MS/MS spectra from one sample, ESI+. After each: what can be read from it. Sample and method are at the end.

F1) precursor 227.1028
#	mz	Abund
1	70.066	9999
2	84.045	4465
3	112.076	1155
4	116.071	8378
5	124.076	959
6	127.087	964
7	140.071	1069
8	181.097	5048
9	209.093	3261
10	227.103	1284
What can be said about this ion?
The ion is C10H15N2O4+. Class: Carboxylic acids and derivatives. Retention time: 36 s.
Assigned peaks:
  227.103 C10H15N2O4+ precursor
  209.093 C10H13N2O3+ loss of H2O
  181.097 C9H13N2O2+ loss of CH2O2
  140.071 C7H10NO2+ loss of C3H5NO2
  127.087 C6H11N2O+ loss of C4H4O3
  124.076 C7H10NO+ loss of C3H5NO3
  116.071 C5H10NO2+ loss of C5H5NO2
  112.076 C6H10NO+ loss of C4H5NO3
  84.045 C4H6NO+ loss of C6H9NO3
  70.066 C4H8N+ loss of C6H7NO4

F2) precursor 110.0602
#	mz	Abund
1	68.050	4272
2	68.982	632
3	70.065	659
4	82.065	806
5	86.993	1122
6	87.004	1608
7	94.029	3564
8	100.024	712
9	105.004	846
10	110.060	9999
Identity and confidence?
The ion is C6H8NO+. Retention time: 35 s.
Assigned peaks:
  110.060 C6H8NO+ precursor
  94.029 C5H4NO+ loss of CH4
  82.065 C5H8N+ loss of CO
  68.050 C4H6N+ loss of C2H2O

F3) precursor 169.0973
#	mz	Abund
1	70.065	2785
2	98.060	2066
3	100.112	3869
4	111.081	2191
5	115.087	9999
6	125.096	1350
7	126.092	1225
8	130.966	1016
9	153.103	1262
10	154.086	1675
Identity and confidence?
The ion is C8H13N2O2+. Retention time: 35 s.
Assigned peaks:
  126.092 C7H12NO+ loss of HNCO
  115.087 C5H11N2O+ loss of C3H2O
  111.081 C7H11O+ loss of CH2N2O
  98.060 C5H8NO+ loss of C3H5NO
  70.065 C4H8N+ loss of C4H5NO2

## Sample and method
Sample origin: Homo sapiens
Mass spectrometer: Q Exactive
Sample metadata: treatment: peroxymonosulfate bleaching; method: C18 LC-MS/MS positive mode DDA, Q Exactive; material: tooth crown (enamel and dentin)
Project: phase 3 300 human teeth samples
